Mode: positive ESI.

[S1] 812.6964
184.073=11 <C9H12O4+•>|252.269=2|264.269=22 <C18H34N+>|602.623=3|614.622=12 <C42H80NO+>|627.532=2
632.632=44|650.646=5 <C42H84NO3+>|671.631=16|794.685=100 <C48H92NO7+ (loss of H2O)>|812.693=44 <C48H94NO8+ (precursor)>
Interpretation: Likely formula C48H93NO8 ([M+H]+, ion C48H94NO8+). Class: Sphingolipids. Estimated probability 1.00. Retention time: 8.4 min.

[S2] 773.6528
184.074=7 <C5H15NO4P+>|264.269=5 <C18H34N+>|392.387=3|614.622=27 <C42H80NO+>|632.632=79 <C42H82NO2+>|712.603=4 <C42H83NO5P+ (loss of C2H7NO)>
755.643=13 <C44H88N2O5P+ (loss of H2O)>|773.651=100 <C44H90N2O6P+ (precursor)>
Interpretation: The ion is C44H90N2O6P+. Estimated probability 1.00. Retention time: 8.3 min.

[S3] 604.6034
224.236=2 <C15H30N+>|236.237=18 <C16H30N+>|250.253=4 <C17H32N+>|252.269=3 <C17H34N+>|254.249=3 <C16H32NO+>|264.269=35 <C18H34N+>
282.279=5 <C18H36NO+>|340.356=1|574.592=3 <C39H76NO+ (loss of CH2O)>|586.589=11|602.690=1|604.601=100 <C40H78NO2+ (precursor)>
Interpretation: The ion is C40H78NO2+. Class: Sphingolipids. Estimated probability 0.99. Retention time: 8.5 min.

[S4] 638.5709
265.254=3|339.290=100 <C21H39O3+>|603.534=75 <C39H71O4+ (loss of H2O + NH3)>|621.544=9 <C39H73O5+ (loss of NH3)>|638.570=28 <C39H76NO5+ (precursor)>
Interpretation: Likely formula C39H72O5 ([M+NH4]+, ion C39H76NO5+). Class: Glycerolipids. Estimated probability 1.00. Retention time: 8.0 min.

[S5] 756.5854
184.073=2 <C5H15NO4P+>|263.252=1|311.259=2 <C19H35O3+>|313.280=1|337.273=23 <C21H37O3+>|339.293=8 <C24H37N+•>
365.303=3|367.322=3 <C23H43O3+>|390.276=2 <C20H41NO4P+>|418.301=3|420.322=12 <C26H44O4+•>|615.570=11 <C41H75O3+>
738.605=1|756.588=100 <C43H83NO7P+ (precursor)>
Interpretation: The ion is C43H83NO7P+. Class: Glycerophospholipids. Estimated probability 0.99. Retention time: 7.8 min.

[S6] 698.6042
135.127=3|147.118=4 <C11H15+>|203.181=2|247.241=3|277.217=3 <C18H29O2+>|295.229=4 <C18H31O3+>
369.352=67 <C27H45+>|662.639=3|663.557=7|680.549=2|680.585=4|680.647=3
680.709=3|698.609=100 <C45H80NO4+ (precursor)>
Interpretation: Likely formula C45H76O4 ([M+NH4]+, ion C45H80NO4+). Estimated probability 0.93. Retention time: 8.5 min.

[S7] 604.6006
224.232=2|236.233=2|250.256=1|252.268=5 <C17H34N+>|252.293=1|264.268=56 <C18H34N+>
282.281=8 <C18H36NO+>|586.594=12 <C40H76NO+ (loss of H2O)>|604.602=100 <C40H78NO2+ (precursor)>
Interpretation: The ion is C40H78NO2+. Estimated probability 1.00. Retention time: 7.9 min.

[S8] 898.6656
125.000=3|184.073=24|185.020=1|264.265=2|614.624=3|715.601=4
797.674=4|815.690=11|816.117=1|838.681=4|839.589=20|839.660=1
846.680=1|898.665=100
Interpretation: No confident match or formula. Retention time: 8.2 min.

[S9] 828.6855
184.074=17 <C9H12O4+•>|185.079=1|252.267=1|264.268=4 <C18H34N+>|384.384=1|618.619=1 <C41H80NO2+>
630.618=10 <C42H80NO2+>|632.632=2 <C42H82NO2+>|648.627=10 <C42H82NO3+>|666.639=1 <C42H84NO4+>|810.680=31 <C48H92NO8+ (loss of H2O)>|826.025=1
828.685=100
Interpretation: Level 4: C48H93NO9 | [M+H]+. Retention time: 8.2 min.

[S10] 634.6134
250.253=5 <C17H32N+>|262.254=41 <C18H32N+>|264.269=4 <C18H34N+>|265.271=5|280.264=5 <C18H34NO+>|354.376=2
586.593=2|598.591=9 <C41H76NO+ (loss of 2 H2O)>|616.602=100 <C41H78NO2+ (loss of H2O)>
Interpretation: Likely formula C41H79NO3 ([M+H]+, ion C41H80NO3+). Estimated probability 0.99. Retention time: 8.4 min.

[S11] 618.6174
236.238=1 <C16H30N+>|238.255=1 <C16H32N+>|250.253=19 <C17H32N+>|252.270=2 <C17H34N+>|264.269=26 <C18H34N+>|268.263=3 <C17H34NO+>
282.280=4 <C18H36NO+>|354.372=1|368.389=1|588.608=2 <C40H78NO+ (loss of CH2O)>|600.605=9|616.653=1
616.687=1|618.618=100 <C41H80NO2+ (precursor)>
Interpretation: The ion is C41H80NO2+. Estimated probability 1.00. Retention time: 8.7 min.

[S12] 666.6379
252.270=16 <C17H34N+>|264.272=29|339.292=26 <C21H39O3+>|367.320=11 <C23H43O3+>|369.343=6|384.381=6
618.618=11 <C41H80NO2+ (loss of CH4O2)>|618.629=5|630.619=25 <C42H80NO2+ (loss of 2 H2O)>|631.533=23|631.560=16|631.579=15
648.632=100 <C42H82NO3+ (loss of H2O)>|648.672=6
Interpretation: Lipid Cer 42:1;O3 (C42H83NO4, [M+H]+); chains and positions are not fixed. Estimated probability 0.95. Retention time: 8.7 min.

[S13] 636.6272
250.253=19 <C17H32N+>|252.270=2|264.269=31 <C18H34N+>|268.263=3|282.278=5 <C18H36NO+>|588.608=2
600.607=8 <C41H78NO+ (loss of 2 H2O)>|618.618=100 <C41H80NO2+ (loss of H2O)>|636.630=18 <C41H82NO3+ (precursor)>
Interpretation: [M+H]+ of Cer 41:1;O2, C41H81NO3 (rule-based lipid annotation). Retention time: 8.7 min.

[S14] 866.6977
184.073=10 <C5H15NO4P+>|217.018=2|579.535=4 <C37H71O4+>|654.622=1 <C44H80NO2+>|670.614=1 <C44H80NO3+>|671.613=6
672.615=18|686.678=1|806.562=1|808.581=1|848.674=1|848.710=2
863.965=1|866.698=100 <C51H97NO7P+ (precursor)>
Interpretation: The ion is best explained as C51H97NO7P+. Retention time: 8.5 min.

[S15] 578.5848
266.284=33 <C18H36N+>|284.294=5 <C18H38NO+>|312.325=13|312.342=2|531.412=2|560.531=2
560.579=35 <C38H74NO+ (loss of H2O)>|578.585=100 <C38H76NO2+ (precursor)>
Interpretation: The ion is C38H76NO2+. Estimated probability 1.00. Retention time: 8.1 min.
Structure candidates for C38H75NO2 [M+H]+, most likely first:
N-[(E,2S,3R)-3-hydroxyoctadec-4-en-2-yl]icosanamide, CCCCCCCCCCCCCC=CC(O)C(C)NC(=O)CCCCCCCCCCCCCCCCCCC, p=0.30
N-[(E,2R)-1-hydroxyoctadec-4-en-2-yl]icosanamide, CCCCCCCCCCCCCC=CCC(CO)NC(=O)CCCCCCCCCCCCCCCCCCC, p=0.05
none of these, p=0.65

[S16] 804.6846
184.074=17 <C5H15NO4P+>|474.327=1|490.319=1|621.480=3|744.572=1|744.622=1
745.479=4|786.662=1|802.124=1|804.681=100 <C46H95NO7P+ (precursor)>
Interpretation: [M+H]+ of PC O-38:0, C46H94NO7P (rule-based lipid annotation). Retention time: 8.6 min.

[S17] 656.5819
127.114=2|183.174=4|211.214=2|383.316=30 <C23H43O4+>|411.347=27 <C25H47O4+>|439.379=71 <C27H51O4+>
467.408=22|495.443=43 <C31H59O4+>|591.391=7|621.426=4|639.441=2|642.645=4
656.581=100 <C39H78NO6+ (precursor)>
Interpretation: triacylglycerol; TG 36:0; C39H74O6; [M+NH4]+. Retention time: 8.7 min.

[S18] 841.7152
184.074=20 <C5H15NO4P+>|658.640=2|782.613=1|782.634=2|783.565=1|834.677=12
839.071=1|841.712=100 <C49H98N2O6P+ (precursor)>
Interpretation: SM 44:2;O2, C49H97N2O6P, [M+H]+; sphingomyelin by its class-specific fragments. Sum composition; the individual chains are not resolved. Retention time: 8.4 min.

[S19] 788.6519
184.073=100 <C5H15NO4P+>|185.079=10|339.294=4|605.492=3|647.634=36 <C43H83O3+>|647.667=5
703.566=4|727.578=3
Interpretation: The ion is C45H91NO7P+. Estimated probability 0.99. Retention time: 8.7 min.

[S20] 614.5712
239.245=4|264.267=9|264.288=2|295.034=3|313.275=20 <C19H37O3+>|327.290=6 <C20H39O3+>
341.305=28 <C21H41O3+>|579.534=100 <C37H71O4+ (loss of H2O + NH3)>|614.573=17 <C37H76NO5+ (precursor)>
Interpretation: Head-group and chain ions give diacylglycerol: DG 16:0_18:0, C37H72O5, [M+NH4]+. Branching and the place of the chain on the backbone are not determined. Retention time: 8.4 min.

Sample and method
Source given for the study: Homo sapiens/Rattus norvegicus
Method: QTOF positive mode
Data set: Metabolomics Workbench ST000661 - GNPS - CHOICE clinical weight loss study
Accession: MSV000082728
